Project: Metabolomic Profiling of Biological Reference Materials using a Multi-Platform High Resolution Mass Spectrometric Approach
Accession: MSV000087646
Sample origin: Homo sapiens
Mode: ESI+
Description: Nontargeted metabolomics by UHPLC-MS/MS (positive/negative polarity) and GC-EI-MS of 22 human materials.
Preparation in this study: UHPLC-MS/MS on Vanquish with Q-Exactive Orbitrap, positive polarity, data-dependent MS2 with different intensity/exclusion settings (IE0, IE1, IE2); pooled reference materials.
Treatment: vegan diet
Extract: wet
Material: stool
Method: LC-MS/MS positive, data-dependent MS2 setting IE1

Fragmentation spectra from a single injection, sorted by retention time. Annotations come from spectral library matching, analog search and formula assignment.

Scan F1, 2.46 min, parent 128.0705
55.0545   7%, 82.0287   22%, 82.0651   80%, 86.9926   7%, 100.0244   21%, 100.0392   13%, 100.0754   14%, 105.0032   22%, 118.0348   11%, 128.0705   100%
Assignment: Composition C6H10NO2+; not identified further. (p = 0.99).
Peak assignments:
m/z 55.0545 C4H7+ (C2H3NO2 lost)
m/z 82.0287 C4H4NO+ (C2H6O lost)
m/z 82.0651 C5H8N+ (CH2O2 lost)
m/z 100.0392 C4H6NO2+ (C2H4 lost)
m/z 100.0754 C5H10NO+ (CO lost)
m/z 128.0705 C6H10NO2+ precursor

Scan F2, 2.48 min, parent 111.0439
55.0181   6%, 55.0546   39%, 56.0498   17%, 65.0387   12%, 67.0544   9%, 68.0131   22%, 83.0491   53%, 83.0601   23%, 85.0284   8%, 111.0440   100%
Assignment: Composition C6H7O2+; not identified further. (p = 1.00).
Chance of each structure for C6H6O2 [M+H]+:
Resorcinol, Oc1cccc(O)c1 (11%)
Hydroquinone, Oc1ccc(O)cc1 (5%)
something else (84%)
Peak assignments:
m/z 55.0181 C3H3O+ (C3H4O lost)
m/z 55.0546 C4H7+ (C2O2 lost)
m/z 65.0387 C5H5+ (CH2O2 lost)
m/z 67.0544 C5H7+ (CO2 lost)
m/z 83.0491 C5H7O+ (CO lost)
m/z 85.0284 C4H5O2+ (C2H2 lost)
m/z 111.0440 C6H7O2+ precursor

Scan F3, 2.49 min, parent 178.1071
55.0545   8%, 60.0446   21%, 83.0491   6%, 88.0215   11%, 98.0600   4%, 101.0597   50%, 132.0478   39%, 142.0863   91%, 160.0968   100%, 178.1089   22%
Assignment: Ion C7H16NO4+, likely [M+H]+ of C7H15NO4; structure open. (p = 0.94).
Peak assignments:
m/z 55.0545 C4H7+
m/z 60.0446 C2H6NO+
m/z 83.0491 C5H7O+ (C2H9NO3 lost)
m/z 98.0600 C5H8NO+ (C2H8O3 lost)
m/z 101.0597 C5H9O2+ (C2H7NO2 lost)
m/z 142.0863 C7H12NO2+ (2 H2O lost)
m/z 160.0968 C7H14NO3+ (H2O lost)
m/z 178.1089 C7H16NO4+ precursor

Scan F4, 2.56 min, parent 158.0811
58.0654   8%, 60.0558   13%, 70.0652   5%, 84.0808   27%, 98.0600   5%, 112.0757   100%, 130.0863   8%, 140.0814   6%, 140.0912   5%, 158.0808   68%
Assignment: Composition C7H12NO3+; not identified further. (p = 1.00).
Peak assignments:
m/z 58.0654 C3H8N+
m/z 70.0652 C4H8N+ (C3H4O3 lost)
m/z 84.0808 C5H10N+ (C2H2O3 lost)
m/z 98.0600 C5H8NO+ (C2H4O2 lost)
m/z 112.0757 C6H10NO+ (CH2O2 lost)
m/z 130.0863 C6H12NO2+ (CO lost)
m/z 158.0808 C7H12NO3+ precursor

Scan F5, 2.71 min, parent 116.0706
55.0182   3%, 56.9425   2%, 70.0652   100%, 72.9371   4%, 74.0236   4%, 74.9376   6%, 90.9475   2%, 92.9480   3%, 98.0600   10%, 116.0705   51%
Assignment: Composition C5H10NO2+; not identified further. Possibly formed in the source. (p = 1.00).
Peak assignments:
m/z 70.0652 C4H8N+ (CH2O2 lost)
m/z 98.0600 C5H8NO+ (H2O lost)
m/z 116.0705 C5H10NO2+ precursor

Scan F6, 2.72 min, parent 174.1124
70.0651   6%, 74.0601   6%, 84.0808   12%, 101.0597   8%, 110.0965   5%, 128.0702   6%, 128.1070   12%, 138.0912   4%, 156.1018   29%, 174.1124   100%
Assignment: Composition C8H16NO3+; not identified further. (p = 0.99).
Peak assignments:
m/z 70.0651 C4H8N+
m/z 74.0601 C3H8NO+
m/z 84.0808 C5H10N+ (C3H6O3 lost)
m/z 101.0597 C5H9O2+ (C3H7NO lost)
m/z 110.0965 C7H12N+ (CH2O2 + H2O lost)
m/z 128.0702 C6H10NO2+ (C2H6O lost)
m/z 128.1070 C7H14NO+ (CH2O2 lost)
m/z 138.0912 C8H12NO+ (2 H2O lost)
m/z 156.1018 C8H14NO2+ (H2O lost)
m/z 174.1124 C8H16NO3+ precursor

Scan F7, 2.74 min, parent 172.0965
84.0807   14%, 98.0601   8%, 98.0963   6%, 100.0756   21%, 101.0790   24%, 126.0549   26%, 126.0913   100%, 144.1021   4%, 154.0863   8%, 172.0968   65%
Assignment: Composition C8H14NO3+; not identified further. (p = 0.99).
Peak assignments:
m/z 84.0807 C5H10N+ (C3H4O3 lost)
m/z 98.0601 C5H8NO+ (C3H6O2 lost)
m/z 98.0963 C6H12N+ (C2H2O3 lost)
m/z 100.0756 C5H10NO+ (C3H4O2 lost)
m/z 126.0549 C6H8NO2+ (C2H6O lost)
m/z 126.0913 C7H12NO+ (CH2O2 lost)
m/z 144.1021 C7H14NO2+ (CO lost)
m/z 154.0863 C8H12NO2+ (H2O lost)
m/z 172.0968 C8H14NO3+ precursor

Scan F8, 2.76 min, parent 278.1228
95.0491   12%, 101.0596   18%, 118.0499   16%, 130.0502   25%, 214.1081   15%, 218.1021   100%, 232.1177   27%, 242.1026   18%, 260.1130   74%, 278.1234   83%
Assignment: Ion C11H20NO7+, likely [M+H]+ of C11H19NO7; structure open. (p = 0.96).
Peak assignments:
m/z 95.0491 C6H7O+
m/z 101.0596 C5H9O2+
m/z 118.0499 C4H8NO3+
m/z 130.0502 C5H8NO3+
m/z 214.1081 C10H16NO4+ (CH2O2 + H2O lost)
m/z 218.1021 C9H16NO5+ (C2H4O2 lost)
m/z 232.1177 C10H18NO5+ (CH2O2 lost)
m/z 242.1026 C11H16NO5+ (2 H2O lost)
m/z 260.1130 C11H18NO6+ (H2O lost)
m/z 278.1234 C11H20NO7+ precursor

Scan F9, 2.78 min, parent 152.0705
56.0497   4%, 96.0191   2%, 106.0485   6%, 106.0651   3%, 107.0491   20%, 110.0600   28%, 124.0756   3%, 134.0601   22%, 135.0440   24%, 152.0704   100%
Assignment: Composition C8H10NO2+; not identified further. (p = 1.00).
Peak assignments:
m/z 56.0497 C3H6N+ (C5H4O2 lost)
m/z 106.0651 C7H8N+ (CH2O2 lost)
m/z 107.0491 C7H7O+ (CH3NO lost)
m/z 110.0600 C6H8NO+ (C2H2O lost)
m/z 124.0756 C7H10NO+ (CO lost)
m/z 134.0601 C8H8NO+ (H2O lost)
m/z 135.0440 C8H7O2+ (NH3 lost)
m/z 152.0704 C8H10NO2+ precursor

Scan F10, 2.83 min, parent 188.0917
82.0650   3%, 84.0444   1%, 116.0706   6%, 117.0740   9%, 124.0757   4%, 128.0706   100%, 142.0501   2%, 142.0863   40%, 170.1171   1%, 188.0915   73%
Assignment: Ion C8H14NO4+, likely [M+H]+ of C8H13NO4; structure open. Likely class: Carboxylic acids and derivatives. (p = 0.91).
Chance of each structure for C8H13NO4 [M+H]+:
1-(2-carboxyethyl)pyrrolidine-2-carboxylic acid, O=C(O)CCN1CCCC1C(=O)O (45%)
6-(carboxymethyl)piperidine-2-carboxylic acid, O=C(O)CC1CCCC(C(=O)O)N1 (3%)
something else (52%)
Peak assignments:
m/z 116.0706 C5H10NO2+ (C3H4O2 lost)
m/z 124.0757 C7H10NO+ (CH2O2 + H2O lost)
m/z 128.0706 C6H10NO2+ (C2H4O2 lost)
m/z 142.0863 C7H12NO2+ (CH2O2 lost)
m/z 188.0915 C8H14NO4+ precursor

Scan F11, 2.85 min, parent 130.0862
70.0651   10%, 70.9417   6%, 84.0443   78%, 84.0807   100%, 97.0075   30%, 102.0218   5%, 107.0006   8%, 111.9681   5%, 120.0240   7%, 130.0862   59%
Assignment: Composition C6H12NO2+; not identified further. (p = 1.00).
Peak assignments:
m/z 70.0651 C4H8N+ (C2H4O2 lost)
m/z 84.0443 C4H6NO+ (C2H6O lost)
m/z 84.0807 C5H10N+ (CH2O2 lost)
m/z 130.0862 C6H12NO2+ precursor

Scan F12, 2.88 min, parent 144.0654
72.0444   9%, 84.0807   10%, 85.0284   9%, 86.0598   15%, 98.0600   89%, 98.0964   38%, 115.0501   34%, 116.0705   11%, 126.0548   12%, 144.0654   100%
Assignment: Composition C6H10NO3+; not identified further. (p = 1.00).
Peak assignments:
m/z 72.0444 C3H6NO+ (C3H4O2 lost)
m/z 85.0284 C4H5O2+ (C2H5NO lost)
m/z 86.0598 C4H8NO+ (C2H2O2 lost)
m/z 98.0600 C5H8NO+ (CH2O2 lost)
m/z 116.0705 C5H10NO2+ (CO lost)
m/z 126.0548 C6H8NO2+ (H2O lost)
m/z 144.0654 C6H10NO3+ precursor

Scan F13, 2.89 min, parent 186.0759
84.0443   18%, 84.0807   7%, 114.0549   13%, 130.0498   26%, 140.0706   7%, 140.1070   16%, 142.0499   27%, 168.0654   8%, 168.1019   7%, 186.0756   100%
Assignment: Composition C8H12NO4+; not identified further. (p = 1.00).
Peak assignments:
m/z 84.0443 C4H6NO+
m/z 84.0807 C5H10N+
m/z 114.0549 C5H8NO2+ (C3H4O2 lost)
m/z 130.0498 C5H8NO3+ (C3H4O lost)
m/z 140.0706 C7H10NO2+ (CH2O2 lost)
m/z 142.0499 C6H8NO3+ (C2H4O lost)
m/z 168.0654 C8H10NO3+ (H2O lost)
m/z 186.0756 C8H12NO4+ precursor

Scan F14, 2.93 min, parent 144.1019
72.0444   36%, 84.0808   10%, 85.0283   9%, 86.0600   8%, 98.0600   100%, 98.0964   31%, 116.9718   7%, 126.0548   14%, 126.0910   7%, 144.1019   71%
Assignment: Composition C7H14NO2+; not identified further. (p = 0.99).
Peak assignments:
m/z 72.0444 C3H6NO+ (C4H8O lost)
m/z 84.0808 C5H10N+ (C2H4O2 lost)
m/z 85.0283 C4H5O2+ (C3H9N lost)
m/z 86.0600 C4H8NO+ (C3H6O lost)
m/z 98.0600 C5H8NO+ (C2H6O lost)
m/z 98.0964 C6H12N+ (CH2O2 lost)
m/z 126.0910 C7H12NO+ (H2O lost)
m/z 144.1019 C7H14NO2+ precursor

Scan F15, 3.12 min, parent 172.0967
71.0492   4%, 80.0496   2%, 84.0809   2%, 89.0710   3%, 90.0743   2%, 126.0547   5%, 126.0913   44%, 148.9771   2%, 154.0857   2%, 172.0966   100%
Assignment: Ion C8H14NO3+, likely [M+H]+ of C8H13NO3; structure open. (p = 0.92).
Peak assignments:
m/z 71.0492 C4H7O+
m/z 80.0496 C5H6N+ (C3H8O3 lost)
m/z 84.0809 C5H10N+ (C3H4O3 lost)
m/z 126.0547 C6H8NO2+ (C2H6O lost)
m/z 126.0913 C7H12NO+ (CH2O2 lost)
m/z 154.0857 C8H12NO2+ (H2O lost)
m/z 172.0966 C8H14NO3+ precursor

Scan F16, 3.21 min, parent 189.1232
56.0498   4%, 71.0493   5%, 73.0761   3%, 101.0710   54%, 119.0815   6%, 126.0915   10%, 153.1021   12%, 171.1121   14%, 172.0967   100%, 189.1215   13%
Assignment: Ion C8H17N2O3+, likely [M+H]+ of C8H16N2O3; structure open. (p = 0.97).
Chance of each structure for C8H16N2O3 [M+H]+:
4-amino-2-(butanoylamino)butanoic acid, CCCC(=O)NC(CCN)C(=O)O (in silico) (17%)
something else (83%)
Peak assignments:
m/z 56.0498 C3H6N+
m/z 71.0493 C4H7O+
m/z 101.0710 C4H9N2O+ (C4H8O2 lost)
m/z 119.0815 C4H11N2O2+ (C4H6O lost)
m/z 126.0915 C7H12NO+ (CH5NO2 lost)
m/z 153.1021 C8H13N2O+ (2 H2O lost)
m/z 171.1121 C8H15N2O2+ (H2O lost)
m/z 172.0967 C8H14NO3+ (NH3 lost)
m/z 189.1215 C8H17N2O3+ precursor

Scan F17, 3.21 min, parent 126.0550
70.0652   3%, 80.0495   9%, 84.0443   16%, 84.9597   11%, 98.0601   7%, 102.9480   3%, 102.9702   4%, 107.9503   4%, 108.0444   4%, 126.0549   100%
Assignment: Composition C6H8NO2+; not identified further. (p = 0.95).
Peak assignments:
m/z 70.0652 C4H8N+ (C2O2 lost)
m/z 80.0495 C5H6N+ (CH2O2 lost)
m/z 84.0443 C4H6NO+ (C2H2O lost)
m/z 98.0601 C5H8NO+ (CO lost)
m/z 108.0444 C6H6NO+ (H2O lost)
m/z 126.0549 C6H8NO2+ precursor

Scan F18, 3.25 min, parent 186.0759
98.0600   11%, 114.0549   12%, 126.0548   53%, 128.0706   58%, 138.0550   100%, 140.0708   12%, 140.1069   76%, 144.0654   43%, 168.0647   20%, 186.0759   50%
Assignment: Composition C8H12NO4+; not identified further. (p = 1.00).
Peak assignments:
m/z 98.0600 C5H8NO+ (C3H4O3 lost)
m/z 114.0549 C5H8NO2+ (C3H4O2 lost)
m/z 126.0548 C6H8NO2+ (C2H4O2 lost)
m/z 128.0706 C6H10NO2+ (C2H2O2 lost)
m/z 138.0550 C7H8NO2+ (CH4O2 lost)
m/z 140.0708 C7H10NO2+ (CH2O2 lost)
m/z 144.0654 C6H10NO3+ (C2H2O lost)
m/z 168.0647 C8H10NO3+ (H2O lost)
m/z 186.0759 C8H12NO4+ precursor

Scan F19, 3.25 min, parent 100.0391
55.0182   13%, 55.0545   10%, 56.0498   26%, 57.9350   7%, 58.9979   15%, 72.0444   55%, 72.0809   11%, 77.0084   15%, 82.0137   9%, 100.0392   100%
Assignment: Composition C4H6NO2+; not identified further. (p = 1.00).
Chance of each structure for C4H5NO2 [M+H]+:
Succinimide, O=C1CCC(=O)N1 (11%)
something else (89%)
Peak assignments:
m/z 55.0182 C3H3O+ (CH3NO lost)
m/z 56.0498 C3H6N+ (CO2 lost)
m/z 72.0444 C3H6NO+ (CO lost)
m/z 100.0392 C4H6NO2+ precursor

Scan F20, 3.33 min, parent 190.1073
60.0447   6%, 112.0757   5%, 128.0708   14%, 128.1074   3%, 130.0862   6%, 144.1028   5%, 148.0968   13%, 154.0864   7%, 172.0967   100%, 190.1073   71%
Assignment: Composition C8H16NO4+; not identified further. (p = 1.00).
Peak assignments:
m/z 60.0447 C2H6NO+
m/z 112.0757 C6H10NO+ (C2H6O3 lost)
m/z 128.0708 C6H10NO2+ (C2H6O2 lost)
m/z 130.0862 C6H12NO2+ (C2H4O2 lost)
m/z 144.1028 C7H14NO2+ (CH2O2 lost)
m/z 148.0968 C6H14NO3+ (C2H2O lost)
m/z 154.0864 C8H12NO2+ (2 H2O lost)
m/z 172.0967 C8H14NO3+ (H2O lost)
m/z 190.1073 C8H16NO4+ precursor

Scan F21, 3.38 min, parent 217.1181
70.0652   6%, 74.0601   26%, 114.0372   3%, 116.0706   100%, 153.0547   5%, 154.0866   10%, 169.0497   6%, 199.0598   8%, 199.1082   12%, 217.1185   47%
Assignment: Formula C9H16N2O4, ion [M+H]+. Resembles H-thr-pro-oh (CC(O)C(N)C(=O)N1CCCC1C(=O)O) but not peak for peak; possibly an isomer.
Peak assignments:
m/z 70.0652 C4H8N+
m/z 74.0601 C3H8NO+
m/z 116.0706 C5H10NO2+
m/z 154.0866 C8H12NO2+ (CH5NO2 lost)
m/z 199.1082 C9H15N2O3+ (H2O lost)
m/z 217.1185 C9H17N2O4+ precursor

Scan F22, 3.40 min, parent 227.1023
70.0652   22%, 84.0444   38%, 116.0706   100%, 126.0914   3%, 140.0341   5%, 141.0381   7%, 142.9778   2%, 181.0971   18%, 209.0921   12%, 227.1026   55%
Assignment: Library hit: PyroGlu-Pro; C10H14N2O4; [M+H]+; O=C1CCC(C(=O)N2CCCC2C(=O)O)N1.
Peak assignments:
m/z 70.0652 C4H8N+ pyrrolinium (proline/pyrrolidine immonium)
m/z 84.0444 C4H6NO+
m/z 116.0706 C5H10NO2+
m/z 181.0971 C9H13N2O2+ (CH2O2 lost)
m/z 209.0921 C10H13N2O3+ (H2O lost)
m/z 227.1026 C10H15N2O4+ precursor

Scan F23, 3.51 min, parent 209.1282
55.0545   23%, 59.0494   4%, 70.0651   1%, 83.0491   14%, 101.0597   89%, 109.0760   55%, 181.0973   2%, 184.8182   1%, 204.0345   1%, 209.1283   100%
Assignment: Tentative composition C11H17N2O2+. (p = 0.82).
Peak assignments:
m/z 55.0545 C4H7+
m/z 59.0494 C3H7O+
m/z 83.0491 C5H7O+
m/z 101.0597 C5H9O2+
m/z 109.0760 C6H9N2+
m/z 209.1283 C11H17N2O2+ precursor

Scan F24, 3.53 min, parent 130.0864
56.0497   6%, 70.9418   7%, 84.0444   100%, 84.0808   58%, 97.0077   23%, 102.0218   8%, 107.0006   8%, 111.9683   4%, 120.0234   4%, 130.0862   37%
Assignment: Composition C6H12NO2+; not identified further. (p = 1.00).
Peak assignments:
m/z 56.0497 C3H6N+ (C3H6O2 lost)
m/z 84.0444 C4H6NO+ (C2H6O lost)
m/z 84.0808 C5H10N+ (CH2O2 lost)
m/z 130.0862 C6H12NO2+ precursor

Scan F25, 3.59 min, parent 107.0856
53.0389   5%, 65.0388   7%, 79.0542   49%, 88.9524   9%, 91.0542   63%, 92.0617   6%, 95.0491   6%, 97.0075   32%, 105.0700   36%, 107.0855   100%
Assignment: Composition C8H11+; not identified further. (p = 1.00).
Peak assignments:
m/z 53.0389 C4H5+ (C4H6 lost)
m/z 65.0388 C5H5+ (C3H6 lost)
m/z 79.0542 C6H7+ (C2H4 lost)
m/z 91.0542 C7H7+ (CH4 lost)
m/z 107.0855 C8H11+ precursor

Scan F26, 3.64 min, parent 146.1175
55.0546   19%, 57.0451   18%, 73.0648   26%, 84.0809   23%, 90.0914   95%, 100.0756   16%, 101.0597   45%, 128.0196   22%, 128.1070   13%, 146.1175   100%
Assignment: Composition C7H16NO2+; not identified further. (p = 0.99).
Peak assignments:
m/z 55.0546 C4H7+ (C3H9NO2 lost)
m/z 73.0648 C4H9O+ (C3H7NO lost)
m/z 84.0809 C5H10N+ (C2H6O2 lost)
m/z 90.0914 C4H12NO+ (C3H4O lost)
m/z 100.0756 C5H10NO+ (C2H6O lost)
m/z 101.0597 C5H9O2+ (C2H7N lost)
m/z 128.1070 C7H14NO+ (H2O lost)
m/z 146.1175 C7H16NO2+ precursor

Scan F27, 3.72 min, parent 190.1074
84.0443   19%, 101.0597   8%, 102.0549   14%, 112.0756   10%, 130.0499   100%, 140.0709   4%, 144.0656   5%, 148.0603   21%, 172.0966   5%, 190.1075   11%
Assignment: Composition C8H16NO4+; not identified further. (p = 1.00).
Peak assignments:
m/z 84.0443 C4H6NO+
m/z 101.0597 C5H9O2+ (C3H7NO2 lost)
m/z 102.0549 C4H8NO2+ (C4H8O2 lost)
m/z 112.0756 C6H10NO+ (C2H6O3 lost)
m/z 130.0499 C5H8NO3+ (C3H8O lost)
m/z 144.0656 C6H10NO3+ (C2H6O lost)
m/z 148.0603 C5H10NO4+ (C3H6 lost)
m/z 172.0966 C8H14NO3+ (H2O lost)
m/z 190.1075 C8H16NO4+ precursor

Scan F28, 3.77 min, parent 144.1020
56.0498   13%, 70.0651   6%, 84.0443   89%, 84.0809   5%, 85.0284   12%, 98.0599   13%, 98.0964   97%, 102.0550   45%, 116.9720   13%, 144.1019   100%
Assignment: Composition C7H14NO2+; not identified further. (p = 1.00).
Peak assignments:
m/z 56.0498 C3H6N+ (C4H8O2 lost)
m/z 70.0651 C4H8N+ (C3H6O2 lost)
m/z 84.0443 C4H6NO+ (C3H8O lost)
m/z 84.0809 C5H10N+ (C2H4O2 lost)
m/z 85.0284 C4H5O2+ (C3H9N lost)
m/z 98.0599 C5H8NO+ (C2H6O lost)
m/z 98.0964 C6H12N+ (CH2O2 lost)
m/z 102.0550 C4H8NO2+ (C3H6 lost)
m/z 144.1019 C7H14NO2+ precursor

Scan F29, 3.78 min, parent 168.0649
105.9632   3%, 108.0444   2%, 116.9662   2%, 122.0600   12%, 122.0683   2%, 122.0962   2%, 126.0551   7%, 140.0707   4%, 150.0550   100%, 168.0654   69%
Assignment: Ion C8H10NO3+, likely [M+H]+ of C8H9NO3; structure open. (p = 0.99).
Chance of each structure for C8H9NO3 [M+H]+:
Pyridoxal, Cc1ncc(CO)c(C=O)c1O (16%)
3-(5-hydroxy-2-pyridinyl)propanoic acid, O=C(O)CCc1ccc(O)cn1 (6%)
3-(3-hydroxy-2-pyridinyl)propanoic acid, O=C(O)CCc1ncccc1O (6%)
something else (72%)
Peak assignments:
m/z 122.0600 C7H8NO+ (CH2O2 lost)
m/z 126.0551 C6H8NO2+ (C2H2O lost)
m/z 150.0550 C8H8NO2+ (H2O lost)
m/z 168.0654 C8H10NO3+ precursor

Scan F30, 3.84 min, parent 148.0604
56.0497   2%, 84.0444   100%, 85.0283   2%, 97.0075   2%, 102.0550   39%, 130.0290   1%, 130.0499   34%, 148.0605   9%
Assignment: Neutral formula C5H9NO4 ([M+H]+); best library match glutamic acid, SMILES NC(CCC(=O)O)C(=O)O.
Peak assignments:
m/z 56.0497 C3H6N+ (C2H4O4 lost)
m/z 84.0444 C4H6NO+ (CH2O2 + H2O lost)
m/z 85.0283 C4H5O2+ (CH5NO2 lost)
m/z 102.0550 C4H8NO2+ (CH2O2 lost)
m/z 130.0499 C5H8NO3+ (H2O lost)
m/z 148.0605 C5H10NO4+ precursor

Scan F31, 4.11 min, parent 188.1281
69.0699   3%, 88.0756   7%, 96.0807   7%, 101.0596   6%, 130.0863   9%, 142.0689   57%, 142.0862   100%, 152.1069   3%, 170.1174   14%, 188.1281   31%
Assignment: Composition C9H18NO3+; not identified further. (p = 0.99).
Peak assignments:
m/z 88.0756 C4H10NO+
m/z 96.0807 C6H10N+ (C3H8O3 lost)
m/z 101.0596 C5H9O2+ (C4H9NO lost)
m/z 130.0863 C6H12NO2+ (C3H6O lost)
m/z 142.0862 C7H12NO2+ (C2H6O lost)
m/z 170.1174 C9H16NO2+ (H2O lost)
m/z 188.1281 C9H18NO3+ precursor

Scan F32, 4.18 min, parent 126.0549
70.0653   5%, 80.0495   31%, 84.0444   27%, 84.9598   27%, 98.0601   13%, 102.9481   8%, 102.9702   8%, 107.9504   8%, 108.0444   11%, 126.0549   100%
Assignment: Composition C6H8NO2+; not identified further. (p = 0.95).
Peak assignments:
m/z 70.0653 C4H8N+ (C2O2 lost)
m/z 80.0495 C5H6N+ (CH2O2 lost)
m/z 84.0444 C4H6NO+ (C2H2O lost)
m/z 98.0601 C5H8NO+ (CO lost)
m/z 108.0444 C6H6NO+ (H2O lost)
m/z 126.0549 C6H8NO2+ precursor

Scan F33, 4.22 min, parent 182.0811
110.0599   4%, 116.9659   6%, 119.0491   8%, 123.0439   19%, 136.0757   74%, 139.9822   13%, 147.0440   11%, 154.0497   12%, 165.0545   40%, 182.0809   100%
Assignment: [M+H]+, C9H11NO3, NC(Cc1ccc(O)cc1)C(=O)O, Tyrosine [level 2].
Peak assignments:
m/z 119.0491 C8H7O+ (CH5NO2 lost)
m/z 123.0439 C7H7O2+ (C2H5NO lost)
m/z 136.0757 C8H10NO+ (CH2O2 lost)
m/z 147.0440 C9H7O2+ (H2O + NH3 lost)
m/z 165.0545 C9H9O3+ (NH3 lost)
m/z 182.0809 C9H12NO3+ precursor

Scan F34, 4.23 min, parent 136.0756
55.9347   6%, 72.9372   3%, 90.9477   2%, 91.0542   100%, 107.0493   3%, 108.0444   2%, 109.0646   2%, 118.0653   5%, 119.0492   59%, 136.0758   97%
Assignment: Composition C8H10NO+; not identified further. Possibly formed in the source. (p = 1.00).
Peak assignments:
m/z 91.0542 C7H7+ (CH3NO lost)
m/z 118.0653 C8H8N+ (H2O lost)
m/z 119.0492 C8H7O+ (NH3 lost)
m/z 136.0758 C8H10NO+ precursor

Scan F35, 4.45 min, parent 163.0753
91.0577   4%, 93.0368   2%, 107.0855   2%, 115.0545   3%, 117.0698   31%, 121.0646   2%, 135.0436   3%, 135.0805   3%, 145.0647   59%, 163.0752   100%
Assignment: Composition C10H11O2+; not identified further. (p = 1.00).
Peak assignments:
m/z 107.0855 C8H11+ (C2O2 lost)
m/z 115.0545 C9H7+ (CH4O2 lost)
m/z 117.0698 C9H9+ (CH2O2 lost)
m/z 135.0436 C8H7O2+ (C2H4 lost)
m/z 135.0805 C9H11O+ (CO lost)
m/z 145.0647 C10H9O+ (H2O lost)
m/z 163.0752 C10H11O2+ precursor

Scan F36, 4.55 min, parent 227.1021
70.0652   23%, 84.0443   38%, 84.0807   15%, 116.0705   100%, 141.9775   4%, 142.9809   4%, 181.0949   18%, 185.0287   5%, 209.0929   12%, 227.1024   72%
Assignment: Putatively PyroGlu-Pro (C10H14N2O4, [M+H]+): N1C(=O)CCC1C(=O)N1CCCC1C(=O)O.
Peak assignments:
m/z 70.0652 C4H8N+ pyrrolinium (proline/pyrrolidine immonium)
m/z 84.0443 C4H6NO+
m/z 84.0807 C5H10N+
m/z 116.0705 C5H10NO2+
m/z 209.0929 C10H13N2O3+ (H2O lost)
m/z 227.1024 C10H15N2O4+ precursor

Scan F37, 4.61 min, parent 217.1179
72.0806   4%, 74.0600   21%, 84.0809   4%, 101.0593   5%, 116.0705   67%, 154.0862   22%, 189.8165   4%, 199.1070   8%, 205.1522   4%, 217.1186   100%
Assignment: Ion C9H17N2O4+, likely [M+H]+ of C9H16N2O4; structure open. (p = 0.95).
Chance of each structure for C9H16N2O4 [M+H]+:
H-thr-pro-oh, CC(O)C(N)C(=O)N1CCCC1C(=O)O (15%)
something else (85%)
Peak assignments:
m/z 72.0806 C4H10N+
m/z 74.0600 C3H8NO+
m/z 84.0809 C5H10N+
m/z 101.0593 C5H9O2+
m/z 116.0705 C5H10NO2+
m/z 154.0862 C8H12NO2+ (CH5NO2 lost)
m/z 199.1070 C9H15N2O3+ (H2O lost)
m/z 217.1186 C9H17N2O4+ precursor

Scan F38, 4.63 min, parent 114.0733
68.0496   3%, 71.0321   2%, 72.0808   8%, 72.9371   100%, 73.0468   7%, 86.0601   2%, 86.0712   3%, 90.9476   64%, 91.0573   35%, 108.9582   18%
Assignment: Not annotated.
